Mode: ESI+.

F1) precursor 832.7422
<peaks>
[95.0859,40] [C7H11+]
[97.1016,16] [C7H13+]
[109.1017,56] [C8H13+]
[111.1173,11] [C8H15+]
[121.1018,27] [C9H13+]
[123.1174,22] [C9H15+]
[135.1175,25] [C10H15+]
[137.1329,11] [C10H17+]
[149.1332,13] [C11H17+]
[163.1493,12] [C12H19+]
[184.0742,16]
[221.1916,10] [C15H25O+]
[237.2221,19] [C16H29O+]
[265.2537,12] [C18H33O+]
[268.3010,14] [C18H38N+]
[311.2596,10] [C19H35O3+]
[313.2750,19] [C19H37O3+]
[339.2903,20] [C21H39O3+]
[533.4589,49] [C34H61O4+]
[535.4745,42] [C34H63O4+]
[547.4747,63] [C35H63O4+]
[559.4750,21] [C36H63O4+]
[561.4901,100] [C36H65O4+]
[573.4901,16] [C37H65O4+]
[575.5061,21] [C37H67O4+]
[577.5217,45] [C37H69O4+]
[587.5054,24] [C38H67O4+]
[589.5207,16] [C38H69O4+]
</peaks>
triacylglycerol; TG 49:3; C52H94O6; [M+NH4]+. It comes off at 1628 s.

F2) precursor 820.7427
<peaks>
[95.0860,20] [C7H11+]
[97.1017,10] [C7H13+]
[109.1017,14] [C8H13+]
[111.1175,7] [C8H15+]
[121.1018,9] [C9H13+]
[123.1175,9] [C9H15+]
[135.1176,10] [C10H15+]
[137.1332,5] [C10H17+]
[149.1334,5] [C11H17+]
[211.2067,9] [C14H27O+]
[219.2119,4] [C16H27+]
[237.2226,14] [C16H29O+]
[247.2436,4] [C18H31+]
[265.2541,15] [C18H33O+]
[268.3014,16] [C18H38N+]
[269.3048,11]
[521.4593,100] [C33H61O4+]
[547.4751,17] [C35H63O4+]
[549.4908,85] [C35H65O4+]
[575.5065,56] [C37H67O4+]
[603.5378,16] [C39H71O4+]
</peaks>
Lipid: TG 48:2 (C51H94O6, [M+NH4]+). Only the total of carbons and double bonds is known. It comes off at 1635 s.

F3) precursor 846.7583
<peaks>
[95.0860,18] [C7H11+]
[97.1016,11] [C7H13+]
[107.0860,4] [C8H11+]
[109.1017,13] [C8H13+]
[111.1174,6] [C8H15+]
[121.1018,14] [C9H13+]
[123.1174,8] [C9H15+]
[135.1176,14] [C10H15+]
[137.1332,6] [C10H17+]
[149.1333,7] [C11H17+]
[219.2119,7] [C16H27+]
[237.2226,19] [C16H29O+]
[247.2434,5] [C18H31+]
[265.2540,14] [C18H33O+]
[311.2595,5] [C19H35O3+]
[339.2912,4] [C21H39O3+]
[547.4750,71] [C35H63O4+]
[575.5064,100] [C37H67O4+]
[577.5216,6] [C37H69O4+]
[603.5380,8] [C39H71O4+]
</peaks>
triacylglycerol; TG 50:3; C53H96O6; [M+NH4]+. It comes off at 1638 s.

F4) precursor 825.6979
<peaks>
[95.0877,1]
[109.1037,1]
[121.1037,1]
[123.1194,1]
[135.1196,1]
[237.2225,2] [C16H29O+]
[265.2539,1] [C18H33O+]
[521.4589,9] [C33H61O4+]
[522.4613,1]
[543.4410,9] [C33H60NaO4+]
[544.4442,1]
[547.4745,4] [C35H63O4+]
[548.4773,1]
[549.4903,10] [C35H65O4+]
[550.4938,2]
[569.4566,5] [C35H62NaO4+]
[570.4609,1]
[571.4724,10] [C35H64NaO4+]
[572.4767,2]
[575.5058,5] [C37H67O4+]
[576.5097,1]
[577.5218,1] [C37H69O4+]
[597.4884,6] [C37H66NaO4+]
[598.4928,1]
[599.5040,1] [C37H68NaO4+]
[603.5374,2] [C39H71O4+]
[625.5190,1] [C39H70NaO4+]
[825.6983,100] [precursor]
</peaks>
Likely formula C51H94O6 ([M+Na]+, ion C51H94NaO6+). Class: Glycerolipids. It comes off at 1639 s.

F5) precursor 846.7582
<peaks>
[93.0704,7] [C7H9+]
[95.0860,37] [C7H11+]
[97.1017,15] [C7H13+]
[107.0861,8] [C8H11+]
[109.1018,24] [C8H13+]
[111.1174,7] [C8H15+]
[121.1018,23] [C9H13+]
[123.1175,17] [C9H15+]
[135.1176,21] [C10H15+]
[137.1332,10] [C10H17+]
[149.1334,11] [C11H17+]
[211.2067,6] [C14H27O+]
[219.2119,12] [C16H27+]
[237.2227,18] [C16H29O+]
[239.2382,9] [C16H31O+]
[263.2386,10] [C18H31O+]
[265.2542,15] [C18H33O+]
[311.2598,11] [C19H35O3+]
[313.2755,8] [C19H37O3+]
[339.2912,16] [C21H39O3+]
[523.4745,8] [C33H63O4+]
[547.4752,65] [C35H63O4+]
[549.4909,73] [C35H65O4+]
[573.4909,47] [C37H65O4+]
[575.5066,100] [C37H67O4+]
[577.5212,9] [C37H69O4+]
[601.5225,25] [C39H69O4+]
[603.5376,13] [C39H71O4+]
</peaks>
triacylglycerol; TG 50:3; C53H96O6; [M+NH4]+. Sum composition; the individual chains are not resolved. It comes off at 1647 s.

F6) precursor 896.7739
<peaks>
[93.9399,10]
[95.0858,33] [C7H11+]
[100.0540,10]
[101.1361,10]
[105.0701,10] [C8H9+]
[109.1018,25] [C8H13+]
[117.0703,13] [C9H9+]
[119.0861,12] [C9H11+]
[162.8607,10]
[172.8577,10]
[173.9622,11]
[197.1692,12]
[311.2388,25] [C22H31O+]
[342.3587,28]
[343.3593,16] [C22H47O2+]
[398.2012,11]
[410.2755,13]
[503.6778,11]
[536.9020,12]
[551.5058,100] [C35H67O4+]
[602.3815,12]
[623.5058,45] [C41H67O4+]
[661.2297,10]
[789.2619,11]
[851.5248,12]
[879.7579,24]
</peaks>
triacylglycerol; TG 54:6; C57H98O6; [M+NH4]+. It comes off at 1652 s.

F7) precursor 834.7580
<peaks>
[95.0859,32] [C7H11+]
[97.1016,17] [C7H13+]
[107.0860,5] [C8H11+]
[109.1016,20] [C8H13+]
[111.1173,11] [C8H15+]
[121.1017,17] [C9H13+]
[123.1174,13] [C9H15+]
[135.1174,18] [C10H15+]
[137.1331,9] [C10H17+]
[149.1332,10] [C11H17+]
[151.1488,5] [C11H19+]
[211.2066,9] [C14H27O+]
[219.2116,5] [C16H27+]
[233.2274,6] [C17H29+]
[237.2225,14] [C16H29O+]
[239.2381,7] [C16H31O+]
[251.2382,16] [C17H31O+]
[265.2538,17] [C18H33O+]
[521.4584,9] [C33H61O4+]
[535.4745,100] [C34H63O4+]
[547.4748,7] [C35H63O4+]
[549.4904,94] [C35H65O4+]
[561.4903,50] [C36H65O4+]
[563.5059,88] [C36H67O4+]
[575.5059,35] [C37H67O4+]
[577.5214,5] [C37H69O4+]
[589.5218,51] [C38H69O4+]
[603.5369,5] [C39H71O4+]
</peaks>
Level 3: TG 49:2 | C52H96O6 | [M+NH4]+. It comes off at 1653 s.

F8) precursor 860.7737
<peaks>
[95.0859,22] [C7H11+]
[97.1015,13] [C7H13+]
[107.0859,5] [C8H11+]
[109.1016,15] [C8H13+]
[111.1172,8] [C8H15+]
[121.1016,18] [C9H13+]
[123.1173,10] [C9H15+]
[135.1174,20] [C10H15+]
[137.1330,7] [C10H17+]
[149.1331,10] [C11H17+]
[151.1488,4] [C11H19+]
[163.1487,4] [C12H19+]
[219.2115,5] [C16H27+]
[233.2274,5] [C17H29+]
[237.2222,15] [C16H29O+]
[247.2432,5] [C18H31+]
[251.2380,15] [C17H31O+]
[265.2537,18] [C18H33O+]
[325.2749,4] [C20H37O3+]
[339.2906,6] [C21H39O3+]
[547.4744,6] [C35H63O4+]
[561.4900,100] [C36H65O4+]
[563.5058,11] [C36H67O4+]
[575.5056,88] [C37H67O4+]
[587.5060,5] [C38H67O4+]
[589.5213,86] [C38H69O4+]
[601.5216,5] [C39H69O4+]
[603.5373,8] [C39H71O4+]
</peaks>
Level 3: TG 51:3 | C54H98O6 | [M+NH4]+. It comes off at 1655 s.

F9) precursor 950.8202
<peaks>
[93.0704,21] [C7H9+]
[95.0860,48] [C7H11+]
[97.1015,19] [C7H13+]
[105.0704,12] [C8H9+]
[107.0859,13] [C8H11+]
[109.1017,32] [C8H13+]
[119.0860,19] [C9H11+]
[121.1016,32] [C9H13+]
[123.1174,12] [C9H15+]
[131.0866,26] [C10H11+]
[133.1018,22] [C10H13+]
[135.1178,40] [C10H15+]
[146.9825,10]
[147.1172,10] [C11H15+]
[149.1333,12] [C11H17+]
[159.1174,21] [C12H15+]
[173.1335,14] [C13H17+]
[187.1494,14] [C14H19+]
[201.1648,24] [C15H21+]
[215.1807,18] [C16H23+]
[265.2536,39] [C18H33O+]
[295.2432,12] [C22H31+]
[313.2547,64] [C22H33O+]
[339.2901,28] [C21H39O3+]
[575.5068,9] [C37H67O4+]
[603.5370,79] [C39H71O4+]
[651.5380,100] [C43H71O4+]
[933.7930,26] [C61H105O6+ loss of NH3]
</peaks>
Level 3: TG 58:7 | C61H104O6 | [M+NH4]+. It comes off at 1660 s.

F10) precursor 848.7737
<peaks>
[95.0860,18] [C7H11+]
[97.1017,9] [C7H13+]
[109.1017,14] [C8H13+]
[111.1174,5] [C8H15+]
[121.1018,8] [C9H13+]
[123.1175,8] [C9H15+]
[135.1176,8] [C10H15+]
[137.1332,5] [C10H17+]
[149.1333,5] [C11H17+]
[211.2068,6] [C14H27O+]
[237.2226,7] [C16H29O+]
[239.2383,4] [C16H31O+]
[247.2433,5] [C18H31+]
[265.2541,19] [C18H33O+]
[549.4908,100] [C35H65O4+]
[550.4941,33]
[575.5064,28] [C37H67O4+]
[576.5099,11]
[577.5220,30] [C37H69O4+]
[578.5255,11]
[603.5379,30] [C39H71O4+]
[604.5411,12]
</peaks>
Level 3: TG 50:2 | C53H98O6 | [M+NH4]+. It comes off at 1663 s.

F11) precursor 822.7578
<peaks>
[95.0860,27] [C7H11+]
[97.1017,12] [C7H13+]
[109.1017,18] [C8H13+]
[111.1173,6] [C8H15+]
[121.1018,5] [C9H13+]
[123.1175,12] [C9H15+]
[135.1175,5] [C10H15+]
[137.1332,6] [C10H17+]
[211.2067,16] [C14H27O+]
[239.2382,16] [C16H31O+]
[265.2540,14] [C18H33O+]
[523.4747,88] [C33H63O4+]
[524.4783,13]
[549.4907,100] [C35H65O4+]
[550.4937,17]
[551.5060,15] [C35H67O4+]
[577.5220,79] [C37H69O4+]
[578.5252,13]
</peaks>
triacylglycerol; TG 48:1; C51H96O6; [M+NH4]+. It comes off at 1666 s.

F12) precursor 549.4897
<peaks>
[93.0704,4] [C7H9+]
[95.0860,41] [C7H11+]
[97.1017,21] [C7H13+]
[99.0809,2] [C6H11O+]
[107.0861,4] [C8H11+]
[109.1018,26] [C8H13+]
[111.0810,2] [C7H11O+]
[111.1174,12] [C8H15+]
[121.1018,18] [C9H13+]
[123.1175,16] [C9H15+]
[125.0967,2] [C8H13O+]
[125.1331,2] [C9H17+]
[135.1176,17] [C10H15+]
[137.1333,9] [C10H17+]
[139.1126,2] [C9H15O+]
[149.1334,8] [C11H17+]
[151.1490,4] [C11H19+]
[153.1282,2] [C10H17O+]
[163.1492,3] [C12H19+]
[165.1649,2] [C12H21+]
[211.2068,10] [C14H27O+]
[219.2120,6] [C16H27+]
[237.2227,11] [C16H29O+]
[239.2384,9] [C16H31O+]
[247.2435,4] [C18H31+]
[265.2541,9] [C18H33O+]
[549.4910,100] [precursor]
</peaks>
Ion formula C35H65O4+; adduct and structure open. Class: Glycerolipids. It comes off at 1671 s.

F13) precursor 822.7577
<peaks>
[95.0860,14] [C7H11+]
[97.1016,6] [C7H13+]
[109.1017,11] [C8H13+]
[121.1018,7] [C9H13+]
[123.1174,8] [C9H15+]
[135.1176,6] [C10H15+]
[137.1332,5] [C10H17+]
[211.2068,5] [C14H27O+]
[219.2118,6] [C16H27+]
[237.2227,8] [C16H29O+]
[239.2382,16] [C16H31O+]
[313.2754,15] [C19H37O3+]
[521.4590,8] [C33H61O4+]
[523.4747,26] [C33H63O4+]
[549.4907,100] [C35H65O4+]
[551.5062,60] [C35H67O4+]
[577.5219,27] [C37H69O4+]
</peaks>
triacylglycerol; TG 48:1; C51H96O6; [M+NH4]+. It comes off at 1675 s.

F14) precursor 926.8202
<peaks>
[93.0698,6] [C7H9+]
[95.0858,22] [C7H11+]
[97.1013,18] [C7H13+]
[105.0699,5] [C8H9+]
[107.0855,11] [C8H11+]
[109.1012,18] [C8H13+]
[111.1171,8] [C8H15+]
[121.1014,20] [C9H13+]
[123.1170,13] [C9H15+]
[135.1169,14] [C10H15+]
[147.1168,9] [C11H15+]
[149.1324,6] [C11H17+]
[163.1481,11] [C12H19+]
[184.0734,10]
[247.2410,9]
[265.2529,25] [C18H33O+]
[271.2444,5]
[289.2534,36] [C20H33O+]
[306.3163,5] [C21H40N+]
[339.2904,17] [C21H39O3+]
[511.5305,7]
[522.5675,6]
[603.5364,48] [C39H71O4+]
[627.5359,100] [C41H71O4+]
[680.7972,5]
[705.8577,8]
[838.6098,6]
[909.7953,10] [C59H105O6+ loss of NH3]
</peaks>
[M+NH4]+ of TG 56:5, C59H104O6 (rule-based lipid annotation). It comes off at 1678 s.

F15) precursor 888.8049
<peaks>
[95.0859,14] [C7H11+]
[97.1015,9] [C7H13+]
[109.1016,8] [C8H13+]
[111.1172,5] [C8H15+]
[121.1017,9] [C9H13+]
[123.1173,5] [C9H15+]
[135.1174,10] [C10H15+]
[149.1331,6] [C11H17+]
[247.2429,5] [C18H31+]
[251.2381,7] [C17H31O+]
[265.2537,18] [C18H33O+]
[339.2904,6] [C21H39O3+]
[575.5056,10] [C37H67O4+]
[589.5216,100] [C38H69O4+]
[603.5371,45] [C39H71O4+]
[617.5531,10] [C40H73O4+]
</peaks>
Lipid: TG 53:3 (C56H102O6, [M+NH4]+). It comes off at 1680 s.

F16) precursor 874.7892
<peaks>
[313.3252,4]
[549.5164,12]
[551.5118,31]
[573.5140,14] [C37H67NO3+•]
[575.5416,89] [C38H71O3+]
[577.5600,100] [C38H73O3+]
[579.5739,6] [C38H75O3+]
[601.5443,81] [C36H73O6+]
[603.5358,57] [C39H71O4+]
[605.5767,5]
[629.5831,7]
[839.7591,16]
[857.1230,7]
[857.7941,49]
</peaks>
Ion formula probably C55H104NO6+. It comes off at 1681 s.

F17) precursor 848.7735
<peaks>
[95.0859,28] [C7H11+]
[97.1015,14] [C7H13+]
[107.0861,5] [C8H11+]
[109.1016,22] [C8H13+]
[111.1172,7] [C8H15+]
[121.1016,17] [C9H13+]
[123.1173,14] [C9H15+]
[135.1174,14] [C10H15+]
[137.1330,9] [C10H17+]
[149.1331,7] [C11H17+]
[151.1487,4] [C11H19+]
[219.2116,10] [C16H27+]
[237.2220,8] [C16H29O+]
[239.2380,19] [C16H31O+]
[245.2274,4] [C18H29+]
[247.2434,7] [C18H31+]
[265.2538,15] [C18H33O+]
[311.2591,5] [C19H35O3+]
[313.2750,25] [C19H37O3+]
[339.2905,10] [C21H39O3+]
[547.4744,14] [C35H63O4+]
[549.4899,91] [C35H65O4+]
[551.5054,42] [C35H67O4+]
[575.5056,97] [C37H67O4+]
[577.5211,100] [C37H69O4+]
[579.5361,6] [C37H71O4+]
[603.5365,11] [C39H71O4+]
[605.5538,6] [C39H73O4+]
</peaks>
Level 3: TG 50:2 | C53H98O6 | [M+NH4]+. Sum composition; the individual chains are not resolved. It comes off at 1681 s.

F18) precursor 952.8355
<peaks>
[91.0545,14] [C7H7+]
[93.0703,12] [C7H9+]
[95.0859,56] [C7H11+]
[97.1014,16] [C7H13+]
[107.0859,12] [C8H11+]
[109.1019,28] [C8H13+]
[117.0704,12] [C9H9+]
[121.1014,30] [C9H13+]
[123.1171,16] [C9H15+]
[131.0860,18] [C10H11+]
[135.1176,34] [C10H15+]
[137.1332,14] [C10H17+]
[145.1017,18] [C11H13+]
[173.1329,12] [C13H17+]
[201.1648,12] [C15H21+]
[203.1800,15] [C15H23+]
[239.2377,19] [C16H31O+]
[265.2534,32] [C18H33O+]
[313.2744,14] [C19H37O3+]
[315.2703,17] [C22H35O+]
[339.2895,13]
[341.2847,66] [C24H37O+]
[397.3125,15] [C27H41O2+]
[577.5212,100] [C37H69O4+]
[603.5344,18]
[653.5538,79] [C43H73O4+]
[679.5682,55] [C45H75O4+]
[935.7974,27]
</peaks>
Ion formula C61H110NO6+; adduct and structure open. Class: Glycerolipids. It comes off at 1685 s.

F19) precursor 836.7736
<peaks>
[95.0859,18] [C7H11+]
[97.1016,9] [C7H13+]
[109.1016,14] [C8H13+]
[111.1173,5] [C8H15+]
[121.1018,5] [C9H13+]
[123.1173,8] [C9H15+]
[135.1174,5] [C10H15+]
[137.1332,5] [C10H17+]
[225.2222,5] [C15H29O+]
[239.2381,13] [C16H31O+]
[251.2381,6] [C17H31O+]
[265.2540,6] [C18H33O+]
[313.2748,5] [C19H37O3+]
[535.4744,8] [C34H63O4+]
[537.4900,38] [C34H65O4+]
[549.4901,20] [C35H65O4+]
[551.5059,34] [C35H67O4+]
[563.5059,100] [C36H67O4+]
[565.5217,15] [C36H69O4+]
[577.5214,32] [C37H69O4+]
[591.5375,13] [C38H71O4+]
</peaks>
Level 3: TG 49:1 | C52H98O6 | [M+NH4]+. It comes off at 1686 s.

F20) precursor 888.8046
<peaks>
[93.0702,6] [C7H9+]
[95.0859,30] [C7H11+]
[97.1016,15] [C7H13+]
[107.0859,6] [C8H11+]
[109.1016,20] [C8H13+]
[111.1173,8] [C8H15+]
[121.1017,18] [C9H13+]
[123.1173,11] [C9H15+]
[135.1174,18] [C10H15+]
[137.1331,6] [C10H17+]
[149.1333,8] [C11H17+]
[151.1488,6] [C11H19+]
[233.2276,6] [C17H29+]
[247.2432,9] [C18H31+]
[251.2382,7] [C17H31O+]
[265.2538,23] [C18H33O+]
[313.2749,5] [C19H37O3+]
[339.2906,15] [C21H39O3+]
[563.5056,9] [C36H67O4+]
[575.5057,13] [C37H67O4+]
[577.5215,30] [C37H69O4+]
[587.5062,8] [C38H67O4+]
[589.5217,100] [C38H69O4+]
[591.5374,25] [C38H71O4+]
[601.5215,14] [C39H69O4+]
[603.5372,49] [C39H71O4+]
[615.5374,27] [C40H71O4+]
[617.5536,11] [C40H73O4+]
</peaks>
triacylglycerol; TG 53:3; C56H102O6; [M+NH4]+. It comes off at 1688 s.

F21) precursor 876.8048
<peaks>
[95.0859,13] [C7H11+]
[97.1016,7] [C7H13+]
[109.1016,8] [C8H13+]
[121.1016,4] [C9H13+]
[123.1174,5] [C9H15+]
[135.1175,5] [C10H15+]
[239.2378,6] [C16H31O+]
[247.2430,4] [C18H31+]
[265.2538,16] [C18H33O+]
[577.5215,100] [C37H69O4+]
[603.5372,43] [C39H71O4+]
</peaks>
[M+NH4]+ of TG 52:2, C55H102O6 (rule-based lipid annotation). It comes off at 1690 s.

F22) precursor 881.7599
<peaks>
[95.0877,2]
[97.1034,1]
[97.9739,5]
[98.0854,3]
[109.1037,1]
[239.2380,1] [C16H31O+]
[265.2538,3] [C18H33O+]
[577.5219,24] [C37H69O4+]
[578.5250,8]
[599.5039,23] [C37H68NaO4+]
[600.5071,7]
[603.5373,10] [C39H71O4+]
[604.5408,3]
[625.5195,11] [C39H70NaO4+]
[626.5227,4]
[881.7610,100] [precursor]
</peaks>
Likely formula C55H102O6 ([M+Na]+, ion C55H102NaO6+). Class: Glycerolipids. It comes off at 1692 s.

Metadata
Sample origin: Homo sapiens
MS platform: LTQ Orbitrap Velos
Study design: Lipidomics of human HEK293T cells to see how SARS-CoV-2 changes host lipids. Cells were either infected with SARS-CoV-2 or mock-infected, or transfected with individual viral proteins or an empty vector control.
This injection: treatment: viral protein orf6 plasmid; time: 48 h; strain: HEK293T; material: cells
Data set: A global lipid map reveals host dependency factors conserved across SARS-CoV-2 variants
